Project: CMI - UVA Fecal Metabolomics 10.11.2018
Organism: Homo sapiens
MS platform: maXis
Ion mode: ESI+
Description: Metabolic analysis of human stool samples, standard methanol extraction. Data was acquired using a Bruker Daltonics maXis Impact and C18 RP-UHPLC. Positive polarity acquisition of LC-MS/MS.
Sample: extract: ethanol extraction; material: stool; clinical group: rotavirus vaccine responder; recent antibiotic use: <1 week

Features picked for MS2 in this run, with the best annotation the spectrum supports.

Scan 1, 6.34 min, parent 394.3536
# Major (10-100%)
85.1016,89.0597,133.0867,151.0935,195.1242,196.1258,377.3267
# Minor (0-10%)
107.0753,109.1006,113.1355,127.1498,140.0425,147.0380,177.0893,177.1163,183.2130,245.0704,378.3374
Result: Ion C21H48NO5+, likely [M+NH4]+ of C21H44O5; structure open. Likely class: Organooxygen compounds. Estimated probability 0.92.
Annotated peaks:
- 85.1016: C6H13+
- 109.1006: C8H13+
- 195.1242: C8H19O5+
- 377.3267: C21H45O5+ loss of NH3
Candidates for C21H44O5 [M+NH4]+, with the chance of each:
- 2-[2-[2-(2-tridecoxyethoxy)ethoxy]ethoxy]ethanol, CCCCCCCCCCCCCOCCOCCOCCOCCO (30%)
- 2-[2-[2-[2-(11-methyldodecoxy)ethoxy]ethoxy]ethoxy]ethanol, CC(C)CCCCCCCCCCOCCOCCOCCOCCO (5%)
- something else (65%)

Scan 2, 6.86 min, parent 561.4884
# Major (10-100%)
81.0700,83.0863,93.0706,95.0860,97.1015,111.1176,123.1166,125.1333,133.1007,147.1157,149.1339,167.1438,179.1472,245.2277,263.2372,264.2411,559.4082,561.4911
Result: The ion is C36H65O4+. Likely class: Fatty Acyls. Estimated probability 1.00.
Annotated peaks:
- 81.0700: C6H9+
- 83.0863: C6H11+
- 93.0706: C7H9+
- 95.0860: C7H11+
- 97.1015: C7H13+
- 111.1176: C8H15+
- 123.1166: C9H15+
- 125.1333: C9H17+
- 133.1007: C10H13+
- 149.1339: C11H17+
- 167.1438: C11H19O+
- 245.2277: C18H29+
- 263.2372: C18H31O+
- 561.4911: precursor

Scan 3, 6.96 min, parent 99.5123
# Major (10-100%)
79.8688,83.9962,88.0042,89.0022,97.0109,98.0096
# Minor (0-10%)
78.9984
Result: Unknown.

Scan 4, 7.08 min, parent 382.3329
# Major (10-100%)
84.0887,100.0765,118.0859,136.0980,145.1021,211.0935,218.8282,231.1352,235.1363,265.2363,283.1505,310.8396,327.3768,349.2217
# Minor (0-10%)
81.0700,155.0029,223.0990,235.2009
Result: The ion is C23H44NO3+. Estimated probability 0.97.
Annotated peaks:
- 81.0700: C6H9+
- 100.0765: C5H10NO+
- 118.0859: C5H12NO2+
- 136.0980: C5H14NO3+
- 145.1021: C11H13+

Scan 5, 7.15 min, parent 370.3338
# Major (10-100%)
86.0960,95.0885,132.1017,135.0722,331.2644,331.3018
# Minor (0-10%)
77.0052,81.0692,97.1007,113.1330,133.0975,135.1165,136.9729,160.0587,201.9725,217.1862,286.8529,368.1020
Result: The ion is C22H44NO3+. Estimated probability 0.99.
Annotated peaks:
- 81.0692: C6H9+
- 86.0960: C5H12N+
- 97.1007: C7H13+
- 113.1330: C8H17+
- 132.1017: C6H14NO2+
- 135.1165: C10H15+
